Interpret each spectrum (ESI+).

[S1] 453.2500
55.0545 32
133.0759 31
161.0713 46 C9H9N2O+
163.0864 129 C9H11N2O+
286.1545 172 C16H20N3O2+ (loss of C9H13NO2)
328.1282 54 C17H18N3O4+ (loss of C8H15N)
328.1652 999 C18H22N3O3+ (loss of C7H11NO)
329.1689 49
453.2496 205 C25H33N4O4+ (precursor)
Ion formula C25H33N4O4+; adduct and structure open. tR 214 s.

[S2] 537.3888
79.8838 49
84.0809 999 C5H10N+
129.1019 684 C6H13N2O+
130.0860 584 C6H12NO2+
133.0427 48
135.1175 66 C10H15+
147.1128 341 C6H15N2O2+
155.9005 51
161.1325 70 C12H17+
501.3705 69 C30H49N2O4+ (loss of 2 H2O)
519.3770 94
537.3894 483 C30H53N2O6+ (precursor)
C30H53N2O6+; most likely C30H52N2O6 as [M+H]+. No structure assigned. Class: Steroids and steroid derivatives. tR 216 s.
Structure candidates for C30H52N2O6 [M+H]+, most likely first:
  0.07 Lys-bMCA, CC(CCC(=O)NC(CCCCN)C(=O)O)C1CCC2C3C(O)C(O)C4CC(O)CCC4(C)C3CCC12C (in silico)
  0.05 Lys-CA, CC(CCC(=O)NC(CCCCN)C(=O)O)C1CCC2C3C(O)CC4CC(O)CCC4(C)C3CC(O)C12C
  0.88 other

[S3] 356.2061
81.0704 42 C6H9+
82.0655 41 C5H8N+
93.0697 61 C7H9+
95.0858 45 C7H11+
107.0854 55 C8H11+
153.0911 71 C9H13O2+
181.0418 53
191.1427 79 C13H19O+ (loss of C5H11NO5)
208.1700 46 C13H22NO+ (loss of C5H8O5)
220.1696 227 C14H22NO+ (loss of C4H8O5)
221.1546 42
226.1800 148 C13H24NO2+ (loss of C5H6O4)
229.1588 57 C16H21O+ (loss of C2H9NO5)
238.1801 999 C14H24NO2+ (loss of C4H6O4)
275.1638 68 C17H23O3+ (loss of CH7NO3)
290.1763 45
293.1392 46 C16H21O5+ (loss of C2H9NO)
308.1850 115 C17H26NO4+ (loss of CH4O2)
Tentative composition C18H30NO6+. tR 217 s.

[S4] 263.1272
95.0854 42 C7H11+ (loss of C8H8O4)
121.1010 44 C9H13+ (loss of C6H6O4)
133.1008 49 C10H13+ (loss of C5H6O4)
147.0798 43 C10H11O+ (loss of C5H8O3)
175.0754 46 C11H11O2+ (loss of C4H8O2)
189.0903 59 C12H13O2+ (loss of C3H6O2)
203.1065 999 C13H15O2+ (loss of C2H4O2)
203.1431 55
204.1103 58
217.1227 177 C14H17O2+ (loss of CH2O2)
217.1589 55
227.1075 46 C15H15O2+ (loss of 2 H2O)
245.1168 237 C15H17O3+ (loss of H2O)
245.1538 73
263.1297 133 C15H19O4+ (precursor)
Ion formula C15H19O4+; adduct and structure open. tR 218 s.

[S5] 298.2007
79.0543 56 C6H7+
81.0701 126 C6H9+
85.0648 60 C5H9O+
93.0700 105 C7H9+
95.0855 56 C7H11+
105.0700 47 C8H9+ (loss of C8H19NO4)
119.0853 53 C9H11+ (loss of C7H17NO4)
121.1010 48 C9H13+ (loss of C7H15NO4)
131.0854 51 C10H11+ (loss of C6H17NO4)
133.1011 99 C10H13+ (loss of C6H15NO4)
147.1169 52 C11H15+ (loss of C5H13NO4)
171.1170 52 C13H15+ (loss of C3H13NO4)
191.1430 183 C13H19O+ (loss of C3H9NO3)
220.1696 303 C14H22NO+ (loss of C2H6O3)
238.1801 999 C14H24NO2+ (loss of C2H4O2)
239.1817 48
251.1785 121
279.2109 55
Ion formula C16H28NO4+; adduct and structure open. tR 220 s.

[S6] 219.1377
93.0698 69 C7H9+ (loss of C7H10O2)
105.0698 104 C8H9+ (loss of C6H10O2)
107.0494 73 C7H7O+ (loss of C7H12O)
107.0856 85 C8H11+ (loss of C6H8O2)
117.0697 288 C9H9+ (loss of C5H10O2)
119.0849 66 C9H11+ (loss of C5H8O2)
121.1009 74 C9H13+ (loss of C5H6O2)
131.0855 229 C10H11+ (loss of C4H8O2)
133.1009 82 C10H13+ (loss of C4H6O2)
135.0803 81 C9H11O+ (loss of C5H8O)
145.1010 123 C11H13+ (loss of C3H6O2)
157.1010 60 C12H13+ (loss of C2H6O2)
159.1165 678 C12H15+ (loss of C2H4O2)
173.1323 328 C13H17+ (loss of CH2O2)
183.1161 105 C14H15+ (loss of 2 H2O)
191.1428 115 C13H19O+ (loss of CO)
201.1275 320 C14H17O+ (loss of H2O)
219.1387 999 C14H19O2+ (precursor)
Ion formula C14H19O2+; adduct and structure open. tR 222 s.

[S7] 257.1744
67.0545 115 C5H7+ (loss of C9H18O4)
71.0857 212 C5H11+ (loss of C9H14O4)
79.0545 205 C6H7+ (loss of C8H18O4)
81.0700 127 C6H9+ (loss of C8H16O4)
95.0856 176 C7H11+ (loss of C7H14O4)
97.0647 295 C6H9O+ (loss of C8H16O3)
99.0806 192 C6H11O+ (loss of C8H14O3)
113.0596 242 C6H9O2+ (loss of C8H16O2)
119.0853 131 C9H11+ (loss of C5H14O4)
125.0597 133 C7H9O2+ (loss of C7H16O2)
127.1115 113 C8H15O+ (loss of C6H10O3)
133.1013 125 C10H13+ (loss of C4H12O4)
140.0682 160
161.1325 186 C12H17+ (loss of C2H8O4)
175.1480 187 C13H19+ (loss of CH6O4)
193.1585 999 C13H21O+ (loss of CH2O2 + H2O)
221.1536 717 C14H21O2+ (loss of 2 H2O)
239.1633 298 C14H23O3+ (loss of H2O)
C14H25O4+; most likely C14H24O4 as [M+H]+. No structure assigned. tR 224 s.

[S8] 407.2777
81.0701 404 C6H9+
95.0856 342 C7H11+
105.0697 365 C8H9+
107.0856 362 C8H11+
121.1011 300 C9H13+
133.1011 580 C10H13+
145.1010 479 C11H13+
147.1169 344 C11H15+
159.1170 754 C12H15+
167.1064 542 C10H15O2+
173.1326 333 C13H17+
179.1064 999 C11H15O2+
255.2097 306 C19H27+ (loss of C5H12O5)
311.2362 378 C22H31O+ (loss of C2H8O4)
329.2473 338 C22H33O2+ (loss of C2H6O3)
353.2474 873 C24H33O2+ (loss of 3 H2O)
371.2567 495 C24H35O3+ (loss of 2 H2O)
389.2694 854 C24H37O4+ (loss of H2O)
C24H39O5+; most likely C24H38O5 as [M+H]+. No structure assigned. Class: Steroids and steroid derivatives. tR 232 s.

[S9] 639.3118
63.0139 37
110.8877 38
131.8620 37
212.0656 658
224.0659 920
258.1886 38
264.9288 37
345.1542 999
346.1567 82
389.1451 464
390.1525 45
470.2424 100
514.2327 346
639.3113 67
No annotation. tR 233 s.

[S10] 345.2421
81.0702 240 C6H9+
93.0703 230 C7H9+
95.0856 284 C7H11+
107.0862 289 C8H11+
109.1011 140 C8H13+
121.1016 377 C9H13+
131.0856 141 C10H11+
133.1014 135 C10H13+
147.1165 413 C11H15+ (loss of C11H18O3)
159.1167 514 C12H15+ (loss of C10H18O3)
161.1330 360 C12H17+ (loss of C10H16O3)
171.1174 148 C13H15+ (loss of C9H18O3)
173.1326 235 C13H17+ (loss of C9H16O3)
253.1949 628
271.2058 301
299.2374 385
327.2309 999 C22H31O2+ (loss of H2O)
345.2400 628 C22H33O3+ (precursor)
Level 3: related to the [M+H-H2O]+ ion of Deoxycholic acid, CC(CCC(=O)O)C1CCC2C3CCC4CC(O)CCC4(C)C3CC(O)C12C, with -C2H6 (-30.0470 Da). Ion formula C22H33O3+. Treat the relationship as a lead only. tR 237 s.

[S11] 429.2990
81.0702 432 C6H9+
93.0703 295 C7H9+
95.0857 421 C7H11+
107.0859 364 C8H11+
109.1016 366 C8H13+
121.1012 150 C9H13+
131.0859 264 C10H11+
133.1015 136 C10H13+
135.1176 137 C10H15+
147.1170 166 C11H15+
157.1015 163 C12H13+
159.1175 411 C12H15+
171.1176 155 C13H15+
173.1330 143 C13H17+
197.1335 259
199.1486 158 C15H19+
393.2806 334
411.2892 999 C27H39O3+ (loss of H2O)
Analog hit: 9-acetyl-17-hydroxy-10,14-dimethyl-20-oxahexacyclo[11.9.0.0<2,10>.0<4,9>.0<14, 19>.0<19,21>]docosane | CC(=O)C12CCCCC1CC1C3CC4OC45CC(O)CCC5(C)C3CCC12C | [M+H]+ | delta +42.0106 | +C2H2O. Ion C27H41O4+, neutral C27H40O4. The link is tentative. tR 237 s.

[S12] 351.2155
81.0699 119 C6H9+
93.0699 150 C7H9+
95.0854 202 C7H11+
107.0853 234 C8H11+
109.1010 133 C8H13+
121.1009 153 C9H13+
147.1166 141 C11H15+
161.0959 136 C11H13O+ (loss of C9H18O4)
175.1116 112 C12H15O+ (loss of C8H16O4)
239.1792 137 C18H23+ (loss of C2H8O5)
251.1789 209 C19H23+ (loss of CH8O5)
257.1894 469 C18H25O+ (loss of C2H6O4)
269.1894 581 C19H25O+ (loss of CH6O4)
287.1999 296 C19H27O2+ (loss of CH2O2 + H2O)
303.1947 999 C19H27O3+ (loss of CH4O2)
315.1952 414 C20H27O3+ (loss of 2 H2O)
333.2053 725 C20H29O4+ (loss of H2O)
351.2153 728 C20H31O5+ (precursor)
Ion formula C20H31O5+; adduct and structure open. tR 240 s.

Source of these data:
Organism or sample type: Rattus norvegicus
Acquired on: Q Exactive
Preparation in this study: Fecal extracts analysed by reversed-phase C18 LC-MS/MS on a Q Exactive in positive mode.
This injection: setting: chronic disruption of rhythms; treatment: prebiotic diet; material: feces
Project: ONR Primary - Rat - fecal
Tags: ONR, Stool, metabolomics, sleep, GNPS
